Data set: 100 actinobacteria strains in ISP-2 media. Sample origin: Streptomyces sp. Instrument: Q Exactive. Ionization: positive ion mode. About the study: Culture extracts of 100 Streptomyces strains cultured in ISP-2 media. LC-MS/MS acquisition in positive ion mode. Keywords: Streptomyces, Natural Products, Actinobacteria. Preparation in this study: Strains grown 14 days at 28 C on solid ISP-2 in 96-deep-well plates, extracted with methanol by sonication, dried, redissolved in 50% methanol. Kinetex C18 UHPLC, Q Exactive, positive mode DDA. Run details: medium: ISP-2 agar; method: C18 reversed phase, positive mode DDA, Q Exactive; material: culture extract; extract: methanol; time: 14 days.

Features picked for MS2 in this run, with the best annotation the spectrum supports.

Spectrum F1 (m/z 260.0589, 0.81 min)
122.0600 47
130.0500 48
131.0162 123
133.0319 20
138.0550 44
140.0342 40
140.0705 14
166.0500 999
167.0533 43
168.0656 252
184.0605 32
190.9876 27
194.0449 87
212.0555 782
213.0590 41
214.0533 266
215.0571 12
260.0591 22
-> The ion is C10H14NO5S+. Likely class: Carboxylic acids and derivatives.
Assigned peaks: m/z 260.0591 precursor; m/z 214.0533 C9H12NO3S+ (CH2O2 lost); m/z 212.0555 C9H10NO5+ (CH4S lost); m/z 194.0449 C9H8NO4+ (CH6OS lost); m/z 168.0656 C8H10NO3+ (C2H4O2S lost); m/z 166.0500 C8H8NO3+ (C2H6O2S lost); m/z 140.0342 C6H6NO3+; m/z 138.0550 C7H8NO2+; m/z 131.0162 C5H7O2S+; m/z 130.0500 C5H8NO3+; m/z 122.0600 C7H8NO+

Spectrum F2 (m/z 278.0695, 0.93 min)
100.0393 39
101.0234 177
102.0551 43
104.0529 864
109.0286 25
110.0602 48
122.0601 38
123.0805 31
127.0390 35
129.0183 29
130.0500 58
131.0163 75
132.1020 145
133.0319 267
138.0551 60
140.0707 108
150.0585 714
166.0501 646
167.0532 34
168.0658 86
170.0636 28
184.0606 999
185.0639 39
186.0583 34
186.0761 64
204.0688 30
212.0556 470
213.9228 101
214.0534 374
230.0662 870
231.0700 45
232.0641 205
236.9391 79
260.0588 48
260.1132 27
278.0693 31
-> Ion C10H16NO6S+, likely [M+H]+ of C10H15NO6S; structure open. Likely class: Carboxylic acids and derivatives.
Assigned peaks: m/z 278.0693 precursor; m/z 260.0588 C10H14NO5S+ (H2O lost); m/z 232.0641 C9H14NO4S+ (CH2O2 lost); m/z 230.0662 C9H12NO6+ (CH4S lost); m/z 214.0534 C9H12NO3S+ (CH2O2 + H2O lost); m/z 212.0556 C9H10NO5+ (CH6OS lost); m/z 186.0761 C8H12NO4+ (C2H4O2S lost); m/z 184.0606 C8H10NO4+ (C2H6O2S lost); m/z 168.0658 C8H10NO3+; m/z 166.0501 C8H8NO3+; m/z 150.0585 C5H12NO2S+; m/z 140.0707 C7H10NO2+; m/z 138.0551 C7H8NO2+; m/z 133.0319 C5H9O2S+; m/z 132.1020 C6H14NO2+; m/z 131.0163 C5H7O2S+; m/z 130.0500 C5H8NO3+; m/z 110.0602 C6H8NO+; m/z 104.0529 C4H10NS+; m/z 102.0551 C4H8NO2+; m/z 101.0234 C4H5O3+

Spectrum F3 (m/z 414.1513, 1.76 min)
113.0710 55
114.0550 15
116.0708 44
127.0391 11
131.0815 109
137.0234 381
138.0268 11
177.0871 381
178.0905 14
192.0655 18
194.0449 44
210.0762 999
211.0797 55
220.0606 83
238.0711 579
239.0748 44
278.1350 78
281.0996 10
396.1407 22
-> Ion C17H24N3O9+, likely [M+H]+ of C17H23N3O9; structure open. Likely class: Carboxylic acids and derivatives.
Structure candidates for C17H23N3O9 [M+H]+, most likely first: CC(O)C(NC(=O)c1cccc(O)c1O)C(=O)NC(CCCN(O)C=O)C(=O)O 43%; not listed 57%
Assigned peaks: m/z 278.1350 C10H20N3O6+; m/z 238.0711 C11H12NO5+; m/z 220.0606 C11H10NO4+; m/z 210.0762 C10H12NO4+; m/z 194.0449 C9H8NO4+; m/z 177.0871 C6H13N2O4+; m/z 137.0234 C7H5O3+; m/z 131.0815 C5H11N2O2+; m/z 116.0708 C5H10NO2+; m/z 113.0710 C5H9N2O+

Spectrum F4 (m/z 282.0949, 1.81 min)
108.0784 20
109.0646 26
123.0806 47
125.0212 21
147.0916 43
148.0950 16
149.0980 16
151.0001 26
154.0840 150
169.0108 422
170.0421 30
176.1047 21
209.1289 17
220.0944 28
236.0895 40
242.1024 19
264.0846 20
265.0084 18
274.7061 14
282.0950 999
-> Ion C11H17NNaO6+, likely [M+Na]+ of C11H17NO6; structure open. Likely class: Carboxylic acids and derivatives.
Structure candidates for C11H17NO6 [M+Na]+, most likely first: 2-[(4-carboxy-4-oxobutanoyl)amino]-4-methylpentanoic acid, CC(C)CC(NC(=O)CCC(=O)C(=O)O)C(=O)O 17%; CC(C)CC(NC(=O)C(=O)CCC(=O)O)C(=O)O (in silico) 6%; not listed 77%
Assigned peaks: m/z 282.0950 precursor; m/z 264.0846 C11H15NNaO5+ (H2O lost); m/z 242.1024 C11H16NO5+ (HNaO lost); m/z 236.0895 C10H15NNaO4+ (CH2O2 lost); m/z 220.0944 C10H15NNaO3+ (CH2O3 lost); m/z 176.1047 C9H15NNaO+; m/z 170.0421 C5H9NNaO4+; m/z 169.0108 C5H6NaO5+; m/z 154.0840 C6H13NNaO2+; m/z 151.0001 C5H4NaO4+; m/z 125.0212 C4H6NaO3+; m/z 109.0646 C7H9O+; m/z 108.0784 C5H11NNa+

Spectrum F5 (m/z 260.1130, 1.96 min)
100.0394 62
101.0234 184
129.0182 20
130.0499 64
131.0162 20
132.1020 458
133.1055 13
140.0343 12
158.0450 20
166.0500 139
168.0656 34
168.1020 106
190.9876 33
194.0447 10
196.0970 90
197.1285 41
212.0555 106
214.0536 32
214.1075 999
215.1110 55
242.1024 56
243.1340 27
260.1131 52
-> Ion C11H18NO6+, likely [M+H]+ of C11H17NO6; structure open. Likely class: Carboxylic acids and derivatives.
Structure candidates for C11H17NO6 [M+H]+, most likely first: CC(C)CC(NC(=O)C(=O)CCC(=O)O)C(=O)O (in silico) 8%; 2-[(4-carboxy-4-oxobutanoyl)amino]-4-methylpentanoic acid, CC(C)CC(NC(=O)CCC(=O)C(=O)O)C(=O)O 4%; CCC(C)C(NC(=O)C(=O)CCC(=O)O)C(=O)O (in silico) 3%; not listed 85%
Assigned peaks: m/z 260.1131 precursor; m/z 242.1024 C11H16NO5+ (H2O lost); m/z 214.1075 C10H16NO4+ (CH2O2 lost); m/z 212.0555 C9H10NO5+ (C2H8O lost); m/z 196.0970 C10H14NO3+ (CH2O2 + H2O lost); m/z 168.1020 C9H14NO2+ (C2H4O4 lost); m/z 166.0500 C8H8NO3+ (C3H10O3 lost); m/z 132.1020 C6H14NO2+; m/z 130.0499 C5H8NO3+; m/z 101.0234 C4H5O3+; m/z 100.0394 C4H6NO2+

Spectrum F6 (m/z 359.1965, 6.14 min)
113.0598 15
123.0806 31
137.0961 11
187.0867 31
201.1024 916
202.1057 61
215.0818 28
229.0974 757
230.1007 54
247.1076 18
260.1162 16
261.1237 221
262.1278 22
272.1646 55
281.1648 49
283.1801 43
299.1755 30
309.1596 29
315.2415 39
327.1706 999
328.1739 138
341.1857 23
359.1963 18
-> Ion C20H27N2O4+, likely [M+H]+ of C20H26N2O4; structure open.
Assigned peaks: m/z 359.1963 precursor; m/z 327.1706 C19H23N2O3+ (CH4O lost); m/z 283.1801 C18H23N2O+ (C2H4O3 lost); m/z 281.1648 C18H21N2O+ (C2H6O3 lost); m/z 272.1646 C17H22NO2+ (C3H5NO2 lost); m/z 261.1237 C14H17N2O3+ (C6H10O lost); m/z 229.0974 C13H13N2O2+; m/z 201.1024 C12H13N2O+

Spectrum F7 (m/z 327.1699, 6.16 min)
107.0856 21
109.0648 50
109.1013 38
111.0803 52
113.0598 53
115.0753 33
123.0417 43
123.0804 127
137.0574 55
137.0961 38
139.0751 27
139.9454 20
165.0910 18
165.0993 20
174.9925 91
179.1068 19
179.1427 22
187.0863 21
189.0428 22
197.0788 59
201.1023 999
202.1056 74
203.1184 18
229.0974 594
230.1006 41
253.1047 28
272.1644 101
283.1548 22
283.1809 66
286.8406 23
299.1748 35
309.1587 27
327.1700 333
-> Tentative composition C19H23N2O3+. May be an in-source fragment of F6.
Assigned peaks: m/z 327.1700 precursor; m/z 283.1809 C18H23N2O+ (CO2 lost); m/z 272.1644 C17H22NO2+ (C2HNO lost); m/z 229.0974 C13H13N2O2+ (C6H10O lost); m/z 201.1023 C12H13N2O+; m/z 113.0598 C6H9O2+; m/z 111.0803 C7H11O+; m/z 109.0648 C7H9O+

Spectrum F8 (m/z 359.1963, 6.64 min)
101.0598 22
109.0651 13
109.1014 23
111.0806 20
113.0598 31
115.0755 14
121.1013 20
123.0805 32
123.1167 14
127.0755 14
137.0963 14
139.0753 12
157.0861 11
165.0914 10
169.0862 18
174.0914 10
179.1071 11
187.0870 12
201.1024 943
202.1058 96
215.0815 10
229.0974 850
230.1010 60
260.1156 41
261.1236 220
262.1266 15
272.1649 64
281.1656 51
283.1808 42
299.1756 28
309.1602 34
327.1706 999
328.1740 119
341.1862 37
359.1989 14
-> Ion C20H27N2O4+, likely [M+H]+ of C20H26N2O4; structure open.
Assigned peaks: m/z 359.1989 precursor; m/z 327.1706 C19H23N2O3+ (CH4O lost); m/z 283.1808 C18H23N2O+ (C2H4O3 lost); m/z 281.1656 C18H21N2O+ (C2H6O3 lost); m/z 272.1649 C17H22NO2+ (C3H5NO2 lost); m/z 261.1236 C14H17N2O3+ (C6H10O lost); m/z 229.0974 C13H13N2O2+; m/z 201.1024 C12H13N2O+

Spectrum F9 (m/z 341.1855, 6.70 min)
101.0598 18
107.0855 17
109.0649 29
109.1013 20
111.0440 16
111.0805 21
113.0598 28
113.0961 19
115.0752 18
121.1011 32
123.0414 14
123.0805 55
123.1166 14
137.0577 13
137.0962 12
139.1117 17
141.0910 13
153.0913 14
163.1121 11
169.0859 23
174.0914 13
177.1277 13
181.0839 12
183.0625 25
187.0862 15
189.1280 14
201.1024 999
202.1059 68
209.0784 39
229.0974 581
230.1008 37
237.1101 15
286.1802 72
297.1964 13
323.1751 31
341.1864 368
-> Tentative composition C20H25N2O3+.
Assigned peaks: m/z 341.1864 precursor; m/z 286.1802 C18H24NO2+ (C2HNO lost); m/z 229.0974 C13H13N2O2+; m/z 201.1024 C12H13N2O+

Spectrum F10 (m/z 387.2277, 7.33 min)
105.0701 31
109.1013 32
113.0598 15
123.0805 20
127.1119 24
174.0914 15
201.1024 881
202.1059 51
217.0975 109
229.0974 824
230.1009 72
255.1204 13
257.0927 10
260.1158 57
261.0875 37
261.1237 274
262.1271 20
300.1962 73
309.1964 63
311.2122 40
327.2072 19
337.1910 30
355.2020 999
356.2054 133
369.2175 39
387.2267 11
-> Ion C22H31N2O4+, likely [M+H]+ of C22H30N2O4; structure open.
Assigned peaks: m/z 387.2267 precursor; m/z 355.2020 C21H27N2O3+ (CH4O lost); m/z 309.1964 C20H25N2O+ (C2H6O3 lost); m/z 300.1962 C19H26NO2+ (C3H5NO2 lost); m/z 261.1237 C14H17N2O3+; m/z 229.0974 C13H13N2O2+; m/z 217.0975 C12H13N2O2+; m/z 201.1024 C12H13N2O+

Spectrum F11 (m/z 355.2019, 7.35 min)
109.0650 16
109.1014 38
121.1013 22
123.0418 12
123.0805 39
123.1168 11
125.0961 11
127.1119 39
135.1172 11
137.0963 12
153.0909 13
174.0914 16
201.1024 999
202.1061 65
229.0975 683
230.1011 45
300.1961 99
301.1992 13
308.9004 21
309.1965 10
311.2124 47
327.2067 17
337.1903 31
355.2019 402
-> The ion is C21H27N2O3+. May be an in-source fragment of F10.
Assigned peaks: m/z 355.2019 precursor; m/z 311.2124 C20H27N2O+ (CO2 lost); m/z 300.1961 C19H26NO2+ (C2HNO lost); m/z 229.0975 C13H13N2O2+; m/z 201.1024 C12H13N2O+

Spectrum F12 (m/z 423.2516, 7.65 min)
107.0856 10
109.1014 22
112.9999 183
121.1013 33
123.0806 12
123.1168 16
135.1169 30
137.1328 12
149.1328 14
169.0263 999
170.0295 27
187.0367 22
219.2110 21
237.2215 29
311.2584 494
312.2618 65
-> Ion C20H40O7P+, likely [M+H]+ of C20H39O7P; structure open.
Structure candidates for C20H39O7P [M+H]+, most likely first: CCCCCCC=CCCCCCCCC(=O)OCC(O)COP(=O)(O)OC (in silico) 18%; not listed 82%
Assigned peaks: m/z 311.2584 C19H35O3+; m/z 169.0263 C4H10O5P+; m/z 112.9999 CH6O4P+

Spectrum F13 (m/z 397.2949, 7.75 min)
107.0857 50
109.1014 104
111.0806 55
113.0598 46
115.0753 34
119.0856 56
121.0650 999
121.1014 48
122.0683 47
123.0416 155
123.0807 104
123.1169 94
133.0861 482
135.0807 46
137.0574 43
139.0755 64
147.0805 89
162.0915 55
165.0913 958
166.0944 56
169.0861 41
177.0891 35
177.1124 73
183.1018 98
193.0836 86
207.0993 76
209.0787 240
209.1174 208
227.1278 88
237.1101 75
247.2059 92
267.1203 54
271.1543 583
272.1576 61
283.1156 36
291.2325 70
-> Ion C23H41O5+, likely [M+H]+ of C23H40O5; structure open.
Structure candidates for C23H40O5 [M+H]+, most likely first: nonoxynol 4, CCCCCCCCCc1ccc(OCCOCCOCCOCCO)cc1 8%; CCCCCCC(C)(C)c1ccc(OCCOCCOCCOCCO)cc1 6%; not listed 86%
Assigned peaks: m/z 291.2325 C19H31O2+; m/z 271.1543 C14H23O5+; m/z 247.2059 C17H27O+; m/z 227.1278 C12H19O4+; m/z 209.1174 C12H17O3+; m/z 183.1018 C10H15O3+; m/z 169.0861 C9H13O3+; m/z 165.0913 C10H13O2+; m/z 147.0805 C10H11O+; m/z 139.0755 C8H11O2+; m/z 135.0807 C9H11O+; m/z 123.1169 C9H15+; m/z 121.1014 C9H13+; m/z 121.0650 C8H9O+; m/z 119.0856 C9H11+; m/z 113.0598 C6H9O2+; m/z 111.0806 C7H11O+; m/z 109.1014 C8H13+; m/z 107.0857 C8H11+

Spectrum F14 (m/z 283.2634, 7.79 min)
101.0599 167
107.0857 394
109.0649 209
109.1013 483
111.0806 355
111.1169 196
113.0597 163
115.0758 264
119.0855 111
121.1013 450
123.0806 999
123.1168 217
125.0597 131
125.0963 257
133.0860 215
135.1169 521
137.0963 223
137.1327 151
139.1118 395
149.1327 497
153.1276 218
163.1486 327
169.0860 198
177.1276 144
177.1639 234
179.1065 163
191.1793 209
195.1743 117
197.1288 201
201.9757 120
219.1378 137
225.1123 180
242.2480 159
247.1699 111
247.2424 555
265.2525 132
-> Ion C18H35O2+, likely [M+H]+ of C18H34O2; structure open.
Assigned peaks: m/z 265.2525 C18H33O+ (H2O lost); m/z 247.2424 C18H31+ (2 H2O lost); m/z 195.1743 C13H23O+ (C5H12O lost); m/z 153.1276 C10H17O+; m/z 149.1327 C11H17+; m/z 139.1118 C9H15O+; m/z 137.1327 C10H17+; m/z 137.0963 C9H13O+; m/z 135.1169 C10H15+; m/z 125.0963 C8H13O+; m/z 123.1168 C9H15+; m/z 121.1013 C9H13+; m/z 119.0855 C9H11+; m/z 115.0758 C6H11O2+; m/z 113.0597 C6H9O2+; m/z 111.1169 C8H15+; m/z 111.0806 C7H11O+; m/z 109.1013 C8H13+; m/z 109.0649 C7H9O+; m/z 107.0857 C8H11+; m/z 101.0599 C5H9O2+

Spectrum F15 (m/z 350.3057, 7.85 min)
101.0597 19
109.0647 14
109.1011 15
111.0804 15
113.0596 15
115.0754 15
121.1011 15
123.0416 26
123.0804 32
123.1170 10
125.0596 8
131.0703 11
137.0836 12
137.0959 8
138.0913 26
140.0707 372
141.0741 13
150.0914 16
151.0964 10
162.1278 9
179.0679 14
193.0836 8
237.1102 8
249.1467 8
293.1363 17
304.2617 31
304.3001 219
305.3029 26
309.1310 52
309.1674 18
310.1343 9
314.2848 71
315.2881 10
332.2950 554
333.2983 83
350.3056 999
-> Ion C22H40NO2+, likely [M+H]+ of C22H39NO2; structure open.
Assigned peaks: m/z 350.3056 precursor; m/z 332.2950 C22H38NO+ (H2O lost); m/z 314.2848 C22H36N+ (2 H2O lost); m/z 304.3001 C21H38N+ (CH2O2 lost); m/z 140.0707 C7H10NO2+; m/z 138.0913 C8H12NO+
